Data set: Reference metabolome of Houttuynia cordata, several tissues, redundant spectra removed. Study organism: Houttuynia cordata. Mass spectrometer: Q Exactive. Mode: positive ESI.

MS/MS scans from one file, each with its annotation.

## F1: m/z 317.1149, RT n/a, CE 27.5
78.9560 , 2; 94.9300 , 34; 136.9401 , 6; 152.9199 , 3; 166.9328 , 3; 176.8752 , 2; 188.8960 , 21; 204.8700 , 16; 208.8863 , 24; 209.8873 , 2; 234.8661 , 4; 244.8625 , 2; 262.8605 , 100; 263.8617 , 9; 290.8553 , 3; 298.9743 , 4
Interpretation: Unknown.

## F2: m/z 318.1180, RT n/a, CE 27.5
53.0393 , 3; 55.0187 , 3; 57.0343 , 5 C3H5O+; 61.0290 , 10 C2H5O2+; 69.0342 , 19 C4H5O+; 70.0658 , 40; 71.0497 , 2; 73.0290 , 5 C3H5O2+; 81.0340 , 8 C5H5O+; 85.0289 , 96 C4H5O2+; 87.0445 , 4; 91.0393 , 6 C3H7O3+; 93.0704 , 4; 97.0288 , 23 C5H5O2+; 99.0443 , 6 C5H7O2+; 103.0547 , 3; 109.0287 , 7 C6H5O2+; 115.0869 , 2; 121.0285 , 72 C7H5O2+; 121.0649 , 71 C8H9O+; 127.0390 , 21 C6H7O3+; 130.0650 , 2; 139.0388 , 100 C7H7O3+; 145.0494 , 35 C6H9O4+; 156.1019 , 4; 159.0807 , 4 C11H11O+; 163.0602 , 9 C6H11O5+; 175.0870 , 5; 180.0872 , 3; 187.0753 , 13 C12H11O2+; 203.0830 , 3; 205.0857 , 11 C12H13O3+; 221.0921 , 9; 229.0869 , 3; 247.0965 , 5; 265.1069 , 3
Interpretation: Ion formula C13H20NO8+; adduct and structure open. Likely class: Organooxygen compounds.

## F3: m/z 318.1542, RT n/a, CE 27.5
53.0395 , 3; 57.0342 , 6 C3H5O+; 61.0292 , 12 C2H5O2+; 69.0341 , 19 C4H5O+; 71.0562 , 4; 71.0598 , 3; 73.0289 , 5 C3H5O2+; 81.0341 , 8 C5H5O+; 85.0289 , 100 C4H5O2+; 86.0971 , 3; 87.0445 , 3; 91.0394 , 7 C3H7O3+; 91.0548 , 3; 93.0704 , 2; 97.0288 , 28 C5H5O2+; 99.0445 , 5 C5H7O2+; 109.0287 , 7 C6H5O2+; 121.0282 , 3; 121.0649 , 76 C8H9O+; 127.0391 , 22 C6H7O3+; 138.0912 , 3; 139.0389 , 9 C7H7O3+; 145.0493 , 39 C6H9O4+; 146.0526 , 2; 156.1015 , 9 C8H14NO2+; 159.0795 , 2; 163.0606 , 8 C6H11O5+; 180.0866 , 21 C6H14NO5+; 187.0750 , 13 C12H11O2+; 201.1225 , 3; 205.0857 , 11 C12H13O3+; 229.0862 , 5 C14H13O3+ loss of H11NO4; 247.0965 , 4 C14H15O4+ loss of H9NO3; 265.1074 , 4; 318.1535 , 4 precursor
Interpretation: Ion formula C14H24NO7+; adduct and structure open.

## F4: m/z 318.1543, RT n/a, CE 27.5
69.0342 , 3 C4H5O+; 85.0289 , 6 C4H5O2+; 96.0448 , 3; 96.0811 , 2; 97.0288 , 3 C5H5O2+; 110.0602 , 6; 110.0967 , 4; 126.0914 , 7; 138.0912 , 19 C8H12NO+; 156.1018 , 100 C8H14NO2+; 157.1052 , 2; 318.1548 , 3 precursor
Interpretation: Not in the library, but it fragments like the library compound (COc1ccc(NCC(O)C(O)C(OC2OC(CO)C(O)C(O)C2O)C(O)CO)cc1) offset by -132.0423 = -C5H8O4. (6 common, 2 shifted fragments) That gives C14H23NO7 ([M+H]+). The link is tentative.

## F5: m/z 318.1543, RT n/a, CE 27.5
55.0186 , 3 C3H3O+; 57.0341 , 4 C3H5O+; 61.0293 , 10 C2H5O2+; 69.0342 , 16 C4H5O+; 70.0657 , 4; 71.0496 , 2 C4H7O+; 73.0290 , 3 C3H5O2+; 81.0340 , 9 C5H5O+; 85.0290 , 100 C4H5O2+; 87.0445 , 3 C4H7O2+; 91.0394 , 7 C3H7O3+; 91.0547 , 3; 93.0703 , 5; 97.0288 , 23 C5H5O2+; 99.0442 , 4 C5H7O2+; 103.0542 , 2; 109.0286 , 9 C6H5O2+; 121.0649 , 84 C8H9O+; 127.0390 , 21 C6H7O3+; 145.0495 , 41 C6H9O4+; 159.0806 , 4 C11H11O+; 163.0597 , 10 C6H11O5+; 175.0753 , 3 C11H11O2+; 179.0704 , 2; 180.0861 , 4; 187.0751 , 18 C12H11O2+; 205.0854 , 12 C12H13O3+; 229.0850 , 6; 247.0959 , 6 C14H15O4+ loss of H9NO3; 265.1072 , 6
Interpretation: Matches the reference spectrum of Salidroside. Formula C14H20O7, ion [M+NH4]+, structure OCC1OC(OCCc2ccc(O)cc2)C(O)C(O)C1O. The isomer 2-[4-(2-hydroxyethyl)phenoxy]-6-(hydroxymethyl)oxane-3,4,5-triol (OCCc1ccc(OC2OC(CO)C(O)C(O)C2O)cc1) fits about as well.

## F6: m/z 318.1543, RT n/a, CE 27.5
53.0393 , 3; 55.0185 , 3; 57.0344 , 6 C3H5O+; 61.0291 , 13 C2H5O2+; 69.0342 , 19 C4H5O+; 70.0658 , 23; 73.0290 , 4 C3H5O2+; 81.0341 , 7 C5H5O+; 85.0289 , 100 C4H5O2+; 87.0447 , 2; 91.0395 , 7 C3H7O3+; 91.0548 , 3; 93.0702 , 4 C7H9+; 97.0288 , 24 C5H5O2+; 99.0444 , 5 C5H7O2+; 109.0287 , 8 C6H5O2+; 121.0285 , 53 C7H5O2+; 121.0649 , 73 C8H9O+; 122.0316 , 3; 127.0390 , 23 C6H7O3+; 139.0388 , 74 C7H7O3+; 140.0424 , 2; 145.0493 , 39 C6H9O4+; 156.1016 , 2; 159.0800 , 2; 163.0602 , 7 C6H11O5+; 175.0870 , 3; 179.0704 , 3; 180.0866 , 3; 187.0752 , 16 C12H11O2+; 205.0854 , 11 C12H13O3+; 221.0927 , 4; 229.0855 , 4 C14H13O3+ loss of H11NO4; 247.0967 , 6 C14H15O4+ loss of H9NO3; 265.1069 , 4
Interpretation: Ion formula C14H24NO7+; adduct and structure open.

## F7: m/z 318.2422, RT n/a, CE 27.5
82.0657 , 3; 91.0546 , 10 C7H7+; 93.0703 , 19 C7H9+; 95.0495 , 4 C6H7O+; 103.0545 , 11 C8H7+; 121.0648 , 100 C8H9O+; 122.0681 , 2; 198.1850 , 17 C12H24NO+; 318.2422 , 72 precursor
Interpretation: Ion formula C20H32NO2+; adduct and structure open.

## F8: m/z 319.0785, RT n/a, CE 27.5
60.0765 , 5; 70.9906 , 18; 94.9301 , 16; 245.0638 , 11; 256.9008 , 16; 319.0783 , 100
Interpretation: Not annotated.

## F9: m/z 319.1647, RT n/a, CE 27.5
57.0351 , 7; 69.0351 , 2; 69.0714 , 2; 81.0714 , 3; 83.0507 , 3; 85.0299 , 5; 85.0664 , 3; 95.0505 , 2; 121.1014 , 3; 130.0651 , 23 C9H8N+; 139.0398 , 2; 139.1115 , 7 C9H15O+; 146.0602 , 3; 156.0680 , 6; 157.0759 , 47 C10H9N2+; 157.1221 , 7 C9H17O2+; 158.0605 , 3; 160.0766 , 2; 163.0388 , 10 C9H7O3+; 169.0756 , 3; 185.0702 , 3; 185.1064 , 4; 203.0812 , 44 C11H11N2O2+; 211.1225 , 3; 257.1282 , 22 C15H17N2O2+ loss of C2H6O2; 275.1381 , 2; 301.1540 , 100 C17H21N2O3+ loss of H2O; 302.1558 , 4; 319.1642 , 19 precursor
Interpretation: Ion C17H23N2O4+, likely [M+H]+ of C17H22N2O4; structure open.

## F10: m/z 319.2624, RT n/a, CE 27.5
55.0550 , 8 C4H7+; 57.0706 , 33 C4H9+; 67.0548 , 16 C5H7+; 69.0341 , 36 C4H5O+; 69.0705 , 11 C5H9+; 71.0862 , 44 C5H11+; 79.0548 , 12 C6H7+; 81.0704 , 31 C6H9+; 83.0859 , 6 C6H11+; 85.1017 , 21 C6H13+; 91.0546 , 16 C7H7+; 93.0703 , 28 C7H9+; 95.0859 , 30 C7H11+; 105.0701 , 32 C8H9+; 107.0857 , 19 C8H11+; 109.0650 , 8 C7H9O+; 109.1014 , 6 C8H13+; 119.0856 , 22 C9H11+; 121.0648 , 9 C8H9O+; 121.1011 , 24 C9H13+; 123.0804 , 17 C8H11O+; 131.0854 , 20 C10H11+; 133.1012 , 11 C10H13+; 147.0799 , 9 C10H11O+; 147.1164 , 20 C11H15+; 149.0958 , 100 C10H13O+; 155.1428 , 27 C10H19O+; 161.0962 , 6 C11H13O+; 175.1115 , 35 C12H15O+; 189.1272 , 6 C13H17O+; 235.2051 , 38 C16H27O+ loss of C5H8O; 273.1367 , 6; 273.2571 , 13 C20H33+ loss of CH2O2; 283.2422 , 6 C21H31+ loss of 2 H2O; 301.2517 , 25 C21H33O+ loss of H2O; 319.2640 , 25 precursor
Interpretation: Ion formula C21H35O2+; adduct and structure open.

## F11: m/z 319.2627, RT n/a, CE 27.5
55.0550 , 11 C4H7+; 57.0707 , 42 C4H9+; 67.0549 , 28 C5H7+; 69.0706 , 19 C5H9+; 71.0862 , 53 C5H11+; 79.0548 , 8 C6H7+; 81.0704 , 49 C6H9+; 83.0497 , 4 C5H7O+; 83.0860 , 4 C6H11+; 85.0289 , 77 C4H5O2+; 85.1017 , 29 C6H13+; 91.0545 , 7 C7H7+; 93.0703 , 11 C7H9+; 95.0496 , 5 C6H7O+; 95.0859 , 50 C7H11+; 97.0651 , 5 C6H9O+; 105.0702 , 15 C8H9+; 107.0860 , 9 C8H11+; 109.0652 , 4 C7H9O+; 109.1014 , 25 C8H13+; 119.0857 , 12 C9H11+; 121.1013 , 10 C9H13+; 133.1011 , 4 C10H13+; 135.1165 , 7 C10H15+; 137.1325 , 6 C10H17+; 145.1006 , 9 C11H13+; 147.1166 , 13 C11H15+; 155.1429 , 40 C10H19O+; 165.1273 , 5 C11H17O+; 183.1741 , 4 C12H23O+; 211.1689 , 33 C13H23O2+; 237.1852 , 5 C15H25O2+ loss of C6H10; 273.2588 , 5 C20H33+ loss of CH2O2; 291.2682 , 8 C20H35O+ loss of CO; 301.2523 , 36 C21H33O+ loss of H2O; 319.2626 , 100 precursor
Interpretation: Ion formula probably C21H35O2+.

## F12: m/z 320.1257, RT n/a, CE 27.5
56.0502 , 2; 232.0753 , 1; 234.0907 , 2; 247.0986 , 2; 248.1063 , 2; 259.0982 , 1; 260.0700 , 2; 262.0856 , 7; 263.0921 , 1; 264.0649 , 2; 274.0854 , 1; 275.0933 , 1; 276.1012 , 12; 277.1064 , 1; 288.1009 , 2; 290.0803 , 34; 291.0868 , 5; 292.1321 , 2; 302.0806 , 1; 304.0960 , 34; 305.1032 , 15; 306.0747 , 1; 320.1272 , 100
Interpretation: Unknown.

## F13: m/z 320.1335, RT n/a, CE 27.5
60.0451 , 2; 69.0341 , 2; 69.0705 , 3; 70.0658 , 10 C4H8N+; 81.0341 , 2; 83.0495 , 2; 84.0450 , 4; 85.0288 , 6 C4H5O2+; 86.0970 , 3; 94.0654 , 7 C6H8N+; 95.0495 , 3; 96.0447 , 5 C5H6NO+; 96.0811 , 3; 97.0288 , 2; 98.0604 , 9 C5H8NO+; 109.0286 , 3; 112.0759 , 6 C6H10NO+; 114.0551 , 17 C5H8NO2+; 122.0599 , 2; 123.0441 , 23 C7H7O2+; 138.0910 , 5 C8H12NO+; 140.0704 , 61 C7H10NO2+; 141.0546 , 3; 147.0438 , 3; 158.0810 , 100 C7H12NO3+; 159.0845 , 2; 163.0379 , 2; 240.1227 , 2; 258.1337 , 4; 302.1221 , 4
Interpretation: Ion formula C13H22NO8+; adduct and structure open.

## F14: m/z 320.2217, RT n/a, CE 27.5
55.0550 , 2; 57.0707 , 7 C4H9+; 67.0549 , 3; 71.0862 , 11 C5H11+; 81.0705 , 5 C6H9+; 85.1016 , 5 C6H13+; 95.0859 , 7 C7H11+; 120.0806 , 2; 122.0601 , 6 C7H8NO+; 133.0519 , 2; 146.0598 , 16 C9H8NO+; 148.0755 , 25 C9H10NO+; 155.1427 , 2; 159.0677 , 5; 172.0756 , 2; 176.0705 , 3; 284.2005 , 7 C19H26NO+ loss of 2 H2O; 302.2109 , 100 C19H28NO2+ loss of H2O; 303.2141 , 5; 320.2218 , 11 precursor
Interpretation: Ion C19H30NO3+, likely [M+H]+ of C19H29NO3; structure open.

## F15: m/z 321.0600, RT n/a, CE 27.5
65.0393 , 12 C5H5+; 81.0340 , 6 C5H5O+; 81.0705 , 2; 93.0339 , 6 C6H5O+; 109.0287 , 4; 111.0443 , 43 C6H7O2+; 127.0389 , 3; 137.0233 , 100 C7H5O3+; 138.0263 , 2; 139.0388 , 41 C7H7O3+; 147.0439 , 8 C9H7O2+; 155.0336 , 57 C7H7O4+; 167.0337 , 24 C8H7O4+; 210.9685 , 2
Interpretation: Ion C15H13O8+, likely [M+H]+ of C15H12O8; structure open.

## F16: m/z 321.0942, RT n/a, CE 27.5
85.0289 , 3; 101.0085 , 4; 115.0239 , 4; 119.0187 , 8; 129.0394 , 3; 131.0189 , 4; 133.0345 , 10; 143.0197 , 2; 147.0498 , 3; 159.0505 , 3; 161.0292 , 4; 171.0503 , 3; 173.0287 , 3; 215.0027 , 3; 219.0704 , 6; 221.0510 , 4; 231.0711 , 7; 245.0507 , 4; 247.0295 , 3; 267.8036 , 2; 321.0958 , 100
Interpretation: No confident match or formula.

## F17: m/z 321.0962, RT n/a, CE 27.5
91.0547 , 14 C7H7+; 95.0496 , 3; 119.0492 , 28 C8H7O+; 147.0438 , 100 C9H7O2+; 264.0651 , 4; 294.0749 , 3
Interpretation: Ion C16H17O7+, likely [M+H]+ of C16H16O7; structure open. Likely class: Cinnamic acids and derivatives.
Possible structures (probability): O=C(C=Cc1ccc(O)cc1)OC12CC(O)C(O)C(C1)OC2=O as [M+H]+ (0.10); O=C(C=Cc1ccc(O)cc1)OC1CC(O)(C(=O)O)CC(O)C1O as [M+H-H2O]+ (0.07); 4-p-Coumaroyl-1,5-quinolactone, O=C(C=Cc1ccc(O)cc1)OC1C(O)CC2(O)CC1OC2=O as [M+H]+ (0.06); O=C(C=Cc1ccc(O)cc1)OC1CC(C(=O)O)=CC(O)C1O as [M+H]+ (0.05); 3-p-Coumaroyl-1,5-quinolactone, O=C(C=Cc1ccc(O)cc1)OC1CC2(O)CC(OC2=O)C1O as [M+H]+ (0.05); something else (0.67)

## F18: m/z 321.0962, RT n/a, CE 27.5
65.0391 , 6 C5H5+; 67.0549 , 3; 81.0341 , 2; 81.0702 , 2; 83.0495 , 3; 91.0546 , 10 C7H7+; 93.0338 , 2; 95.0497 , 3; 107.0490 , 3; 111.0442 , 17 C6H7O2+; 119.0491 , 24 C8H7O+; 137.0232 , 30 C7H5O3+; 139.0387 , 19 C7H7O3+; 147.0438 , 100 C9H7O2+; 148.0472 , 3; 155.0336 , 16 C7H7O4+; 157.0488 , 2; 165.0545 , 9 C9H9O3+; 167.0340 , 7 C8H7O4+
Interpretation: Ion C16H17O7+, likely [M+H]+ of C16H16O7; structure open.
Possible structures (probability): O=C(C=Cc1ccc(O)cc1)OC12CC(O)C(O)C(C1)OC2=O as [M+H]+ (0.10); O=C(C=Cc1ccc(O)cc1)OC1CC(O)(C(=O)O)CC(O)C1O as [M+H-H2O]+ (0.07); 4-p-Coumaroyl-1,5-quinolactone, O=C(C=Cc1ccc(O)cc1)OC1C(O)CC2(O)CC1OC2=O as [M+H]+ (0.06); O=C(C=Cc1ccc(O)cc1)OC1CC(C(=O)O)=CC(O)C1O as [M+H]+ (0.05); 3-p-Coumaroyl-1,5-quinolactone, O=C(C=Cc1ccc(O)cc1)OC1CC2(O)CC(OC2=O)C1O as [M+H]+ (0.05); something else (0.67)
